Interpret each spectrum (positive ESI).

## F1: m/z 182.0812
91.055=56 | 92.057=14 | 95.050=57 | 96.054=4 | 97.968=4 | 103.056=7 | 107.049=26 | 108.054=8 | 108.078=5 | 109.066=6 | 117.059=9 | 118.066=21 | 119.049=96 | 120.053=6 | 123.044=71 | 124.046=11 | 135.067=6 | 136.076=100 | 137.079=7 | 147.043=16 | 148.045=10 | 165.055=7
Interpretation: Level 2: Tyrosine | C9H11NO3 | [M+H]+ | NC(Cc1ccc(O)cc1)C(=O)O No standard was run, so an isomer is possible. Belongs to Carboxylic acids and derivatives. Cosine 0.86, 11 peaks. tR 35 s.
Assigned peaks: 165.055 = C9H9O3+ (loss of NH3); 147.043 = C9H7O2+ (loss of H2O + NH3); 136.076 = C8H10NO+ tyrosine immonium; 123.044 = C7H7O2+ (loss of C2H5NO); 119.049 = C8H7O+ (loss of CH5NO2); 118.066 = C8H8N+ (loss of CH2O2 + H2O); 109.066 = C7H9O+ (loss of C2H3NO2); 107.049 = C7H7O+ hydroxybenzyl; 95.050 = C6H7O+ (loss of C3H5NO2); 91.055 = C7H7+ benzyl/tropylium

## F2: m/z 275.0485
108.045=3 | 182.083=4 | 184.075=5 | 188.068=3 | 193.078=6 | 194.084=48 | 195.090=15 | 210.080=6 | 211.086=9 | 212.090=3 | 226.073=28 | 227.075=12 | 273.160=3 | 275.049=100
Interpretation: [M+H]+, C13H10N2O3S, O=S(=O)(O)c1ccc2[nH]c(-c3ccccc3)nc2c1, Ensulizole [level 2]. Compound class: Organoheterocyclic compounds > Benzimidazoles. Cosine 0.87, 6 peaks. tR 178 s.
Assigned peaks: 275.049 = precursor; 211.086 = C13H11N2O+ (loss of O2S); 193.078 = C13H9N2+ (loss of H2O3S); 108.045 = C6H6NO+ (loss of C7H5NO2S)

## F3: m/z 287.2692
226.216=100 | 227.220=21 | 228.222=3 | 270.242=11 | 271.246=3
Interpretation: C16H35N2O2+; most likely C16H34N2O2 as [M+H]+. No structure assigned. (p = 0.99). tR 365 s.
Ranked candidates for C16H34N2O2 [M+H]+: N-[2-(2-hydroxyethylamino)ethyl]dodecanamide, CCCCCCCCCCCC(=O)NCCNCCO (0.47); N-(2-aminoethyl)-N-(2-hydroxyethyl)dodecanamide, CCCCCCCCCCCC(=O)N(CCN)CCO (0.05); none of these (0.48)
Assigned peaks: 270.242 = C16H32NO2+ (loss of NH3); 226.216 = C14H28NO+ (loss of C2H7NO)

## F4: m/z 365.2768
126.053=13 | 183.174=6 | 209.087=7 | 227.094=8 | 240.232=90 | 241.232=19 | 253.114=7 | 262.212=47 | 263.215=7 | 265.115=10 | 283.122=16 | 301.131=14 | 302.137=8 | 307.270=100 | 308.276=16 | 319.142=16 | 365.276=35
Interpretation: Lauramidopropyl betaine, CCCCCCCCCCCC(=O)NCCC[N+](C)(C)CC(=O)[O-] or a close isomer (C19H38N2O3, [M+Na]+). Likely class: Carboxylic acids and derivatives. (p = 0.95). tR 369 s.
Ranked candidates for C19H38N2O3 [M+Na]+: Lauramidopropyl betaine, CCCCCCCCCCCC(=O)NCCC[N+](C)(C)CC(=O)[O-] (0.95); none of these (0.05)
Assigned peaks: 365.276 = precursor; 307.270 = C17H36N2NaO+ (loss of C2H2O2); 262.212 = C15H29NNaO+ (loss of C4H9NO2); 240.232 = C15H30NO+ (loss of C4H8NNaO2); 209.087 = C8H14N2NaO3+ (loss of C11H24); 183.174 = C12H23O+ (loss of C7H15N2NaO2)

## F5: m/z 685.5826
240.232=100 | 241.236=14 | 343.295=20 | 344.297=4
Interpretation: The ion is C38H77N4O6+. (p = 0.97). tR 370 s.
Ranked candidates for C19H38N2O3 [2M+H]+: Lauramidopropyl betaine, CCCCCCCCCCCC(=O)NCCC[N+](C)(C)CC(=O)[O-] (0.30); none of these (0.70)
Assigned peaks: 343.295 = C19H39N2O3+; 240.232 = C15H30NO+

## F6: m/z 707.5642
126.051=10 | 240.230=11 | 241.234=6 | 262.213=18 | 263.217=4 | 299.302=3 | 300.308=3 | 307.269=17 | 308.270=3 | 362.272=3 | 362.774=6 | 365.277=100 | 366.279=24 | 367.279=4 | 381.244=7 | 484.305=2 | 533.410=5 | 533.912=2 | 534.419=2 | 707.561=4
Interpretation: The ion is C38H76N4NaO6+. Likely class: Carboxylic acids and derivatives. (p = 0.98). tR 370 s.
Assigned peaks: 707.561 = precursor; 240.230 = C15H30NO+

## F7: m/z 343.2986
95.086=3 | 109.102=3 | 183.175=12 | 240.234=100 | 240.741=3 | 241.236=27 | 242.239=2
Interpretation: The ion is C19H39N2O3+. Likely class: Carboxylic acids and derivatives. (p = 1.00). tR 371 s.
Assigned peaks: 240.234 = C15H30NO+ (loss of C4H9NO2); 183.175 = C12H23O+ (loss of C7H16N2O2)

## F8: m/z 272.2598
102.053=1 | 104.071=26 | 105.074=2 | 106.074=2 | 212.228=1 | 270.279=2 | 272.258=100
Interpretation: The ion is C16H34NO2+. (p = 0.95). tR 390 s.
Ranked candidates for C16H33NO2 [M+H]+: 2-(Dodecyldimethylammonio)acetate, CCCCCCCCCCCC[N+](C)(C)CC(=O)[O-] (0.30); none of these (0.70)
Assigned peaks: 272.258 = precursor; 104.071 = C4H10NO2+ (loss of C12H24)

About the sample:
Study organism: Homo sapiens
Mass spectrometer: maXis
Material: child mattress dust
Health: asthma
Data set: Mattress Dust
